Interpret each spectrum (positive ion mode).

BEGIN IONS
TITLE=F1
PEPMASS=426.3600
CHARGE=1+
426.3586 493 C25H48NO4+ (precursor)
410.3055 224
165.0911 135 C10H13O2+
135.1168 44
123.1168 44 C9H15+
121.1011 54
109.1012 76 C8H13+
97.1013 56 C7H13+
95.0856 98 C7H11+
85.0285 999 C4H5O2+
83.0857 62 C6H11+
81.0701 72 C6H9+
69.0702 93 C5H9+
60.0813 135 C3H10N+
END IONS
Composition C25H48NO4+; not identified further. Class: Fatty Acyls. Retention 5.5 min.

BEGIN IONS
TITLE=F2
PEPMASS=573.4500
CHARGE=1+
147.1169 342 C11H15+
135.1168 340
133.1012 342
121.1012 542
119.0856 368 C9H11+
109.1012 527 C8H13+
107.0856 470 C8H11+
97.1013 305 C7H13+
95.0856 999 C7H11+
93.0700 447 C7H9+
83.0857 319 C6H11+
81.0701 745 C6H9+
69.0702 384 C5H9+
67.0546 513 C5H7+
END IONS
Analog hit: 4,5,9,9,13,20,20-heptamethyl-24-oxahexacyclo[17.3.2.0<1,18>.0<4,17>.0<5,14>.0< 8,13>]tetracos-10-yl acetate | CC(=O)OC1CCC2(C)C(CCC3(C)C2CCC2C4C5OCC4(CCC5(C)C)CCC23C)C1(C)C | [M+H]+ | delta +88.0524 | +C4H8O2. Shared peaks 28, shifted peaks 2. Ion C36H61O5+, neutral C36H60O5. The link is tentative. Retention 5.5 min.

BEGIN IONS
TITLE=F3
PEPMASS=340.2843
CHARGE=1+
340.2853 999 C20H38NO3+ (precursor)
321.2571 102
298.2738 363 C18H36NO2+ loss of C2H2O
280.2631 185 C18H34NO+ loss of C2H4O2
263.2366 90 C18H31O+ loss of C2H7NO2
142.1590 87 C9H20N+
109.1012 117 C8H13+
97.1012 148 C7H13+
95.0856 168 C7H11+
83.0857 164 C6H11+
81.0701 165 C6H9+
74.0603 260 C3H8NO+
69.0702 174 C5H9+
60.0449 319 C2H6NO+
END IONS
Likely formula C20H37NO3 ([M+H]+, ion C20H38NO3+). Retention 5.5 min.

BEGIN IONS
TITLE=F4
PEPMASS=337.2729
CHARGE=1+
337.2734 999 C21H37O3+ (precursor)
291.1949 240
193.1223 772 C12H17O2+
109.1012 395 C8H13+
107.0855 227 C8H11+
97.1012 223 C7H13+
95.0855 717 C7H11+
93.0700 250 C7H9+
83.0856 345 C6H11+
81.0701 832 C6H9+
69.0702 495 C5H9+
67.0546 661 C5H7+
57.0340 236
55.0548 274 C4H7+
END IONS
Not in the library, but it fragments like FA 18:2 offset by +56.0262 = +C3H4O. 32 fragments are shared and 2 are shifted. Likely C21H36O3, observed as [M+H]+. Treat the relationship as a lead only. Retention 5.5 min.

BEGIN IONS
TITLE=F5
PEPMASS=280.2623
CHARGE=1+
280.2625 355 C18H34NO+ (precursor)
263.2366 348 C18H31O+ loss of NH3
245.2262 324 C18H29+ loss of H2O + NH3
123.1168 342 C9H15+
121.1011 248
109.1012 598 C8H13+
107.0855 229 C8H11+
97.1012 334 C7H13+
95.0855 978 C7H11+
83.0856 411 C6H11+
81.0700 999 C6H9+
69.0702 440 C5H9+
67.0546 655 C5H7+
57.0704 306 C4H9+
END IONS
Composition C18H34NO+; not identified further. Retention 5.5 min.

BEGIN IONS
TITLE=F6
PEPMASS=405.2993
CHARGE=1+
405.2972 129 C25H41O4+ (precursor)
387.2880 80 C25H39O3+ loss of H2O
386.2814 40
205.1223 58 C13H17O2+
191.1066 209 C12H15O2+
177.0911 49 C11H13O2+
152.0789 68
151.0754 999 C9H11O2+
150.0677 47
109.1012 55 C8H13+
107.0855 43 C8H11+
95.0855 75 C7H11+
81.0700 82 C6H9+
69.0702 42 C5H9+
END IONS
Composition C25H41O4+; not identified further. Retention 5.5 min.

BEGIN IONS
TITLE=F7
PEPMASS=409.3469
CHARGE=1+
409.3503 999 C29H45O+ (precursor)
391.3358 535 C29H43+ loss of H2O
187.1481 357 C14H19+
159.1169 259 C12H15+
135.1167 344
133.1011 303
123.1168 338 C9H15+
121.1012 344
109.1012 606 C8H13+
107.0855 315 C8H11+
95.0855 648 C7H11+
83.0856 266 C6H11+
81.0700 586 C6H9+
69.0702 442 C5H9+
END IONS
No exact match. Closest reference: Protopanaxadiol, CC(C)=CCCC(C)(O)C1CCC2(C)C1C(O)CC1C3(C)CCC(O)C(C)(C)C3CCC12C ([M+H-2H2O]+ 425.3778), shifted by -16.0313 (-CH4). (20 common, 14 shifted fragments) That gives C29H45O+. The link is tentative. Retention 5.5 min.

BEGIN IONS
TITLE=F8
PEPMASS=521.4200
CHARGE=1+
347.2947 409 C23H39O2+
139.1117 791 C9H15O+
133.1012 171
121.1012 307
119.0855 162 C9H11+
109.1012 237 C8H13+
97.1012 179 C7H13+
95.0855 387 C7H11+
93.0699 260 C7H9+
83.0856 186 C6H11+
81.0700 402 C6H9+
69.0702 999 C5H9+
67.0546 207 C5H7+
55.0184 290 C3H3O+
END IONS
Likely formula C32H56O5 ([M+H]+, ion C32H57O5+). Retention 5.6 min.

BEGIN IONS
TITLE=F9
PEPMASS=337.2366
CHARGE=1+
291.1950 999 C18H27O3+ loss of C2H6O
193.1223 695 C12H17O2+
171.1018 292 C9H15O3+
165.0910 742 C10H13O2+
125.0961 255 C8H13O+
109.1012 454 C8H13+
107.0855 398 C8H11+
97.1012 290 C7H13+
95.0856 548 C7H11+
93.0699 281 C7H9+
83.0857 278 C6H11+
81.0700 639 C6H9+
69.0702 306 C5H9+
67.0546 587 C5H7+
END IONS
Likely formula C20H32O4 ([M+H]+, ion C20H33O4+). Retention 5.6 min.

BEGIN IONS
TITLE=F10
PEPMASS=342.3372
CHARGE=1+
342.3368 403 C21H44NO2+ (precursor)
282.2787 92 C18H36NO+ loss of C3H8O
132.1019 169 C6H14NO2+
118.0862 75 C5H12NO2+
97.1012 52 C7H13+
95.0855 40 C7H11+
86.0965 243 C5H12N+
83.0856 52 C6H11+
76.0395 54 C2H6NO2+
74.0603 999 C3H8NO+
72.0811 95 C4H10N+
71.0858 32
69.0702 56 C5H9+
57.0704 44 C4H9+
END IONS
Likely formula C21H43NO2 ([M+H]+, ion C21H44NO2+). Retention 5.6 min.

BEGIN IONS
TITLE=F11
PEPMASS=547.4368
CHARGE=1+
386.3782 714
251.2006 340 C16H27O2+
139.1117 336 C9H15O+
135.1167 346
123.1167 343 C9H15+
121.1011 502
119.0855 284 C9H11+
109.1012 566 C8H13+
107.0855 365 C8H11+
95.0855 999 C7H11+
93.0699 456 C7H9+
81.0700 977 C6H9+
69.0702 649 C5H9+
67.0546 652 C5H7+
END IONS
Composition C34H59O5+; not identified further. Retention 5.6 min.

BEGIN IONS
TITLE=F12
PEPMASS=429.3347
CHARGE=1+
429.3370 999 C28H45O3+ (precursor)
411.3245 847 C28H43O2+ loss of H2O
393.3144 487 C28H41O+ loss of 2 H2O
369.3156 424 C26H41O+ loss of C2H4O2
351.3047 858 C26H39+ loss of C2H6O3
317.2472 872 C21H33O2+
257.2261 457 C19H29+
143.0856 583 C11H11+
120.0808 491
109.1012 494 C8H13+
107.0855 480 C8H11+
95.0855 879 C7H11+
81.0700 523 C6H9+
69.0702 516 C5H9+
END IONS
Formula only (level 4): ion C28H45O3+; adduct uncertain. Retention 5.6 min.

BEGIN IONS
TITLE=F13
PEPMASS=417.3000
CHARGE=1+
417.2991 98 C26H41O4+ (precursor)
399.2891 131 C26H39O3+ loss of H2O
205.1223 158 C13H17O2+
203.1066 78 C13H15O2+
191.1065 106 C12H15O2+
177.0910 118 C11H13O2+
165.0910 999 C10H13O2+
164.0832 75
149.0962 120 C10H13O+
135.1167 74
121.1011 75
109.1012 92 C8H13+
95.0855 142 C7H11+
81.0700 140 C6H9+
END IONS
Composition C26H41O4+; not identified further. Retention 5.6 min.

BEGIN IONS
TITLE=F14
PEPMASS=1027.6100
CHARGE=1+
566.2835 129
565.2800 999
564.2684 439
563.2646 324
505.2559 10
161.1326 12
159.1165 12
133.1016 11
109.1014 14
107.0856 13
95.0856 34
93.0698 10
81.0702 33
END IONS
Unknown. Retention 5.6 min.

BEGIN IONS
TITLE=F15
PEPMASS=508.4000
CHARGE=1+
473.3626 400 C30H49O4+ loss of H2O + NH3
240.2685 758 C16H34N+
174.0913 546 C11H12NO+
135.1167 381
121.1012 448
120.0807 454
109.1012 487 C8H13+
107.0855 415 C8H11+
95.0855 812 C7H11+
93.0699 531 C7H9+
83.0856 363 C6H11+
81.0700 999 C6H9+
69.0702 652 C5H9+
67.0546 601 C5H7+
END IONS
Composition C30H54NO5+; not identified further. Retention 5.6 min.

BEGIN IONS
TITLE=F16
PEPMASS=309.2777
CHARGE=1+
263.2368 757 C18H31O+ loss of C2H6O
245.2263 999 C18H29+ loss of C2H8O2
149.1326 351 C11H17+
147.1169 392 C11H15+
133.1012 461
123.1168 378 C9H15+
121.1012 422
109.1012 669 C8H13+
97.1012 694 C7H13+
95.0856 923 C7H11+
83.0857 781 C6H11+
81.0701 863 C6H9+
69.0702 799 C5H9+
67.0546 425 C5H7+
END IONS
Likely formula C20H36O2 ([M+H]+, ion C20H37O2+). Class: Fatty Acyls. Retention 5.7 min.

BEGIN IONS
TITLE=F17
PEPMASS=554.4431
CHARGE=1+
133.0859 630
121.1012 556
109.1013 526 C8H13+
107.0856 389 C8H11+
95.0856 953 C7H11+
93.0700 478 C7H9+
89.0598 881
85.1013 417 C6H13+
81.0701 999 C6H9+
73.0287 940 C3H5O2+
71.0859 570 C5H11+
69.0702 494 C5H9+
67.0546 439 C5H7+
57.0704 500 C4H9+
END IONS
Composition C32H60NO6+; not identified further. Retention 5.7 min.

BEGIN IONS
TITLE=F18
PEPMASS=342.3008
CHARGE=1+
279.2318 56 C18H31O2+ loss of C2H9NO
123.1168 45 C9H15+
109.1012 94 C8H13+
97.1012 125 C7H13+
95.0856 180 C7H11+
85.1013 102 C6H13+
83.0857 98 C6H11+
81.0701 118 C6H9+
76.0396 999 C2H6NO2+
74.0603 341 C3H8NO+
71.0859 171 C5H11+
69.0703 73 C5H9+
67.0546 61 C5H7+
57.0704 175 C4H9+
END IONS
N-Stearoylglycine, C20H39NO3, [M+H]+, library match (level 2). SMILES CCCCCCCCCCCCCCCCCC(=O)NCC(=O)O Chain isomers are possible. Retention 5.7 min.

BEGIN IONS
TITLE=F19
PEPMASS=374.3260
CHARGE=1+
339.2906 888 C21H39O3+ loss of H2O + NH3
265.2523 999 C18H33O+
247.2420 669 C18H31+
149.1326 272 C11H17+
135.1168 551
121.1012 582
109.1013 407 C8H13+
97.1013 372 C7H13+
95.0856 585 C7H11+
83.0857 484 C6H11+
81.0701 511 C6H9+
69.0702 415 C5H9+
67.0546 300 C5H7+
57.0704 201 C4H9+
END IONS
Composition C21H44NO4+; not identified further. Retention 5.7 min.

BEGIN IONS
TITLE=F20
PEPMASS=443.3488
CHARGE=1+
425.3371 130
317.2473 999 C21H33O2+
205.1225 185 C13H17O2+
191.1795 143 C14H23+
163.0754 153 C10H11O2+
149.0962 219 C10H13O+
121.1012 132
109.1012 193 C8H13+
107.0856 126 C8H11+
97.1013 130 C7H13+
95.0856 242 C7H11+
83.0857 149 C6H11+
81.0701 180 C6H9+
69.0702 188 C5H9+
END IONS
Composition C29H47O3+; not identified further. Retention 5.7 min.

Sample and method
Source: Homo sapiens
Instrument: Q Exactive
Study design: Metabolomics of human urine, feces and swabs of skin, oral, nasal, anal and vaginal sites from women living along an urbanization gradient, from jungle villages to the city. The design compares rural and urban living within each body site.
Run details: clinical group: healthy; material: feces; extract: ethanol-water (9:1); method: C18 positive ESI, Q Exactive
Project: Amerindians UrbanizationGradient
